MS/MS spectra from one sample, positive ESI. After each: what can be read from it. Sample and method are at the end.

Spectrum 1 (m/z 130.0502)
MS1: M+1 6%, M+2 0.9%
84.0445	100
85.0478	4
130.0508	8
Ion formula C5H8NO3+; adduct and structure open. Likely class: Carboxylic acids and derivatives. Possibly formed in the source. tR 7.5 min. Collision energy 20.
Annotated peaks: 130.0508 C5H8NO3+ (precursor); 84.0445 C4H6NO+ loss of CH2O2

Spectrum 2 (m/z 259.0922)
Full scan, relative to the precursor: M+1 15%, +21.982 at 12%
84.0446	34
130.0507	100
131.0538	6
Ion formula C10H15N2O6+; adduct and structure open. Likely class: Carboxylic acids and derivatives. tR 7.5 min. Collision energy 20.
Annotated peaks: 130.0507 C5H8NO3+; 84.0446 C4H6NO+

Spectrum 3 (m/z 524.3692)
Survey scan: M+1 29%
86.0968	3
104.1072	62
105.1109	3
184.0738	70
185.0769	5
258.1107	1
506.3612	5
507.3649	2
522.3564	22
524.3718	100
Level 3: LPC 18:0 | C26H54NO7P | [M+H]+. The spectrum gives chain length, not branching or attachment site. tR 7.6 min. Collision energy 20.
Annotated peaks: 524.3718 C26H55NO7P+ (precursor); 506.3612 C26H53NO6P+ loss of H2O; 184.0738 C5H15NO4P+; 104.1072 C5H14NO+

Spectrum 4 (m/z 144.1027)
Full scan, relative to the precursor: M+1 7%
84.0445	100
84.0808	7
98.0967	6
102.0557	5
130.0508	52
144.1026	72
Ion formula C7H14NO2+; adduct and structure open. tR 7.8 min. Collision energy 20.
Annotated peaks: 144.1026 C7H14NO2+ (precursor); 102.0557 C4H8NO2+ loss of C3H6; 98.0967 C6H12N+ loss of CH2O2; 84.0808 C5H10N+ loss of C2H4O2; 84.0445 C4H6NO+ loss of C3H8O

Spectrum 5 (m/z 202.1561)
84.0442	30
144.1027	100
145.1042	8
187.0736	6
Ion formula C9H20N3O2+; adduct and structure open. tR 7.9 min. Collision energy 20.
Annotated peaks: 144.1027 C7H14NO2+ loss of C2H6N2; 84.0442 C4H6NO+

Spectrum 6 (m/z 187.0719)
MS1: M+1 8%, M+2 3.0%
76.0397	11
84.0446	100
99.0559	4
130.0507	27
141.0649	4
Ion formula C7H11N2O4+; adduct and structure open. Likely class: Carboxylic acids and derivatives. tR 7.9 min. Collision energy 20.
Annotated peaks: 130.0507 C5H8NO3+ loss of C2H3NO; 84.0446 C4H6NO+; 76.0397 C2H6NO2+

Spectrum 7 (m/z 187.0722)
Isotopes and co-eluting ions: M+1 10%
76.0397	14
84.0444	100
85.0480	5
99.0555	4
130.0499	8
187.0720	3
Ion formula C7H11N2O4+; adduct and structure open. Likely class: Carboxylic acids and derivatives. tR 8.0 min. Collision energy 20.
Ranked candidates for C7H10N2O4 [M+H]+: NCC(=O)N1C(=O)CCC1C(=O)O (in silico), p=0.14; Pyroglutamylglycine, O=C(O)CNC(=O)C1CCC(O)=N1, p=0.05; none of these, p=0.81
Annotated peaks: 187.0720 C7H11N2O4+ (precursor); 130.0499 C5H8NO3+ loss of C2H3NO; 84.0444 C4H6NO+; 76.0397 C2H6NO2+

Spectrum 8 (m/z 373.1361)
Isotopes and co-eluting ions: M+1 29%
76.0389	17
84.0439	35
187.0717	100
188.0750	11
Ion formula C14H21N4O8+; adduct and structure open. Likely class: Carboxylic acids and derivatives. Another ion of the same compound would help confirm this. tR 8.0 min. Collision energy 20.
Annotated peaks: 187.0717 C7H11N2O4+; 84.0439 C4H6NO+; 76.0389 C2H6NO2+

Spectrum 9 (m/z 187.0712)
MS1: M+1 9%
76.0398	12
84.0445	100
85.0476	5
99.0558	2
Ion formula C7H11N2O4+; adduct and structure open. Likely class: Carboxylic acids and derivatives. tR 8.0 min. Collision energy 20.
Annotated peaks: 84.0445 C4H6NO+; 76.0398 C2H6NO2+

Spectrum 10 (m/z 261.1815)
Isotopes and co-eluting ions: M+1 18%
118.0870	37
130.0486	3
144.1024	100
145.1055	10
Ion formula C12H25N2O4+; adduct and structure open. tR 8.0 min. Collision energy 20.
Annotated peaks: 144.1024 C7H14NO2+; 118.0870 C5H12NO2+

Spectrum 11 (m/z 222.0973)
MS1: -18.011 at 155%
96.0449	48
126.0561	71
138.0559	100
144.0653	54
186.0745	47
C8H16NO6+; most likely C8H15NO6 as [M+H]+. No structure assigned. tR 8.1 min. Collision energy 20.
Annotated peaks: 186.0745 C8H12NO4+ loss of 2 H2O; 144.0653 C6H10NO3+ loss of C2H6O3; 138.0559 C7H8NO2+ loss of CH8O4; 126.0561 C6H8NO2+ loss of C2H8O4; 96.0449 C5H6NO+

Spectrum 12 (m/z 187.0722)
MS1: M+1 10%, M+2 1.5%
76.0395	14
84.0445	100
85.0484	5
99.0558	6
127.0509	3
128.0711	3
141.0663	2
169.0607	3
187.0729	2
Ion formula C7H11N2O4+; adduct and structure open. Likely class: Carboxylic acids and derivatives. tR 8.2 min. Collision energy 20.
Annotated peaks: 187.0729 C7H11N2O4+ (precursor); 99.0558 C4H7N2O+ loss of C3H4O3; 84.0445 C4H6NO+; 76.0395 C2H6NO2+

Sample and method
Sample origin: Homo sapiens
Instrument: Bruker Impact II QqTOF
Preparation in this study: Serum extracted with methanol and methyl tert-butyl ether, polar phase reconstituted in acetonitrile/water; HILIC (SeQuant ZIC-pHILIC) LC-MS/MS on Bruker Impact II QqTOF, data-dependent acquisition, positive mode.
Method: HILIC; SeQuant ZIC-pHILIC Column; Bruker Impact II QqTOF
Clinical group: compensated NAFLD-related cirrhosis
Material: serum
Run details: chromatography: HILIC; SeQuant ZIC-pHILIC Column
Project: Cirrhosis-related metabolomics study
